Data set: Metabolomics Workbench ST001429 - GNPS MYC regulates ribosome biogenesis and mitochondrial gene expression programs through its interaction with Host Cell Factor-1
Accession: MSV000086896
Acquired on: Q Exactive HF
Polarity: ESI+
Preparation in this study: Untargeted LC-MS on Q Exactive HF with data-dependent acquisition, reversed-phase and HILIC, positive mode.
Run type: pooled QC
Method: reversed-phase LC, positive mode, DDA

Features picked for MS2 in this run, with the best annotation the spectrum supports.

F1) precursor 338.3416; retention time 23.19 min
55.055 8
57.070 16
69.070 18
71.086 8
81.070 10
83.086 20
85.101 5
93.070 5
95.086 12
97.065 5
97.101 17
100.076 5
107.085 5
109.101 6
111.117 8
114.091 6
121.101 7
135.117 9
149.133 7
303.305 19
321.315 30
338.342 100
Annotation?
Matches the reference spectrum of FA 22:1 amide: C22H43NO, ion [M+H]+. Double-bond position and branching are not determined.
Peak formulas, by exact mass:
55.055 C4H7+
57.070 C4H9+
69.070 C5H9+
71.086 C5H11+
81.070 C6H9+
83.086 C6H11+
85.101 C6H13+
93.070 C7H9+
95.086 C7H11+
97.065 C6H9O+
97.101 C7H13+
100.076 C5H10NO+
107.085 C8H11+
109.101 C8H13+
111.117 C8H15+
114.091 C6H12NO+
121.101 C9H13+
135.117 C10H15+
149.133 C11H17+
303.305 C22H39+ (loss of H2O + NH3)
321.315 C22H41O+ (loss of NH3)
338.342 precursor

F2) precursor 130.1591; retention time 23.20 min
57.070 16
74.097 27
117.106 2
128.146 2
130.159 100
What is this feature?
The ion is C8H20N+.
Peak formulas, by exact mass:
57.070 C4H9+ (loss of C4H11N)
74.097 C4H12N+ (loss of C4H8)
130.159 precursor

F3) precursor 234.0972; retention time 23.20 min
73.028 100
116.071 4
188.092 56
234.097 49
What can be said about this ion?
The ion is C9H16NO6+.
Candidates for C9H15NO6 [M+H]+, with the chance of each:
0.42 2-[bis(2-formyloxyethyl)amino]ethyl formate, O=COCCN(CCOC=O)CCOC=O
0.05 3-[bis(2-formyloxyethyl)amino]propanoic acid, O=COCCN(CCOC=O)CCC(=O)O
0.04 3-[bis(2-carboxyethyl)amino]propanoic acid, O=C(O)CCN(CCC(=O)O)CCC(=O)O
0.49 not listed
Peak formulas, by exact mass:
73.028 C3H5O2+
116.071 C5H10NO2+
188.092 C8H14NO4+ (loss of CH2O2)
234.097 precursor

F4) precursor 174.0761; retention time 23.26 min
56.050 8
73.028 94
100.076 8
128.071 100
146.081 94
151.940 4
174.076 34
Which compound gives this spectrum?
The ion is C7H12NO4+.
Peak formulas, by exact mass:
56.050 C3H6N+
73.028 C3H5O2+
100.076 C5H10NO+ (loss of C2H2O3)
128.071 C6H10NO2+ (loss of CH2O2)
146.081 C6H12NO3+ (loss of CO)
174.076 precursor

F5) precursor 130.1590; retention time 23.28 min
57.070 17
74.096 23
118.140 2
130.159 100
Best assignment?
The ion is C8H20N+.
Peak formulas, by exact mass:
57.070 C4H9+ (loss of C4H11N)
74.096 C4H12N+ (loss of C4H8)
130.159 precursor

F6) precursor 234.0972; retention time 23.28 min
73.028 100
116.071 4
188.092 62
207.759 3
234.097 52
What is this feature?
The ion is C9H16NO6+.
Candidates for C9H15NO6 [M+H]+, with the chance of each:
0.42 2-[bis(2-formyloxyethyl)amino]ethyl formate, O=COCCN(CCOC=O)CCOC=O
0.05 3-[bis(2-formyloxyethyl)amino]propanoic acid, O=COCCN(CCOC=O)CCC(=O)O
0.04 3-[bis(2-carboxyethyl)amino]propanoic acid, O=C(O)CCN(CCC(=O)O)CCC(=O)O
0.49 not listed
Peak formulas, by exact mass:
73.028 C3H5O2+
116.071 C5H10NO2+
188.092 C8H14NO4+ (loss of CH2O2)
234.097 precursor

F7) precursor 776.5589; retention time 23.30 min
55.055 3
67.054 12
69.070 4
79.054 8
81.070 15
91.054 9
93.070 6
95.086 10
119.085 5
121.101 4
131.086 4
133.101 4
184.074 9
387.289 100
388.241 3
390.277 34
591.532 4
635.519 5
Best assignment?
The ion is C45H79NO7P+. Likely class: Glycerophospholipids.
Peak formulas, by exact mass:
67.054 C5H7+
79.054 C6H7+
81.070 C6H9+
91.054 C7H7+
93.070 C7H9+
95.086 C7H11+
119.085 C9H11+
121.101 C9H13+
131.086 C10H11+
184.074 C5H15NO4P+
387.289 C25H39O3+
390.277 C20H41NO4P+

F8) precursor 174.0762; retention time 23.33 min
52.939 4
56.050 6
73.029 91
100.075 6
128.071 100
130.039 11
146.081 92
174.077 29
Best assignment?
The ion is C7H12NO4+.
Peak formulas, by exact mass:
56.050 C3H6N+
73.029 C3H5O2+
100.075 C5H10NO+ (loss of C2H2O3)
128.071 C6H10NO2+ (loss of CH2O2)
146.081 C6H12NO3+ (loss of CO)
174.077 precursor

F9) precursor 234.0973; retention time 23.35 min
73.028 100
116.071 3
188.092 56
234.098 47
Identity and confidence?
The ion is C9H16NO6+.
Candidates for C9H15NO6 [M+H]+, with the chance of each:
0.42 2-[bis(2-formyloxyethyl)amino]ethyl formate, O=COCCN(CCOC=O)CCOC=O
0.05 3-[bis(2-formyloxyethyl)amino]propanoic acid, O=COCCN(CCOC=O)CCC(=O)O
0.04 3-[bis(2-carboxyethyl)amino]propanoic acid, O=C(O)CCN(CCC(=O)O)CCC(=O)O
0.49 not listed
Peak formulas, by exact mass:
73.028 C3H5O2+
188.092 C8H14NO4+ (loss of CH2O2)
234.098 precursor

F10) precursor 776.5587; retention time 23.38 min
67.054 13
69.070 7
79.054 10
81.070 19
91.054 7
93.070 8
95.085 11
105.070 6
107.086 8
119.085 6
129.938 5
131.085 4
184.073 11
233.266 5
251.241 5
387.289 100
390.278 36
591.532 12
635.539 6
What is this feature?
The ion is C45H79NO7P+.
Peak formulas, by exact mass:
67.054 C5H7+
69.070 C5H9+
79.054 C6H7+
81.070 C6H9+
91.054 C7H7+
93.070 C7H9+
95.085 C7H11+
105.070 C8H9+
107.086 C8H11+
119.085 C9H11+
131.085 C10H11+
184.073 C5H15NO4P+
387.289 C25H39O3+
635.539 C43H71O3+

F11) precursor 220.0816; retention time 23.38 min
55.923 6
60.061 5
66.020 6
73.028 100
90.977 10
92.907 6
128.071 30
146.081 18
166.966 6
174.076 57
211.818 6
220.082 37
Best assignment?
C8H14NO6+; most likely C8H13NO6 as [M+H]+. No structure assigned. Likely class: Carboxylic acids and derivatives.
Peak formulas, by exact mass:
73.028 C3H5O2+
128.071 C6H10NO2+ (loss of C2H4O4)
146.081 C6H12NO3+ (loss of C2H2O3)
174.076 C7H12NO4+ (loss of CH2O2)
220.082 precursor

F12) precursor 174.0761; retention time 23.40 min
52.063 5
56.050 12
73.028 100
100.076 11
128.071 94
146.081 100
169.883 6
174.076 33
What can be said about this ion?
The ion is C7H12NO4+.
Peak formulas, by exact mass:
56.050 C3H6N+
73.028 C3H5O2+
100.076 C5H10NO+ (loss of C2H2O3)
128.071 C6H10NO2+ (loss of CH2O2)
146.081 C6H12NO3+ (loss of CO)
174.076 precursor
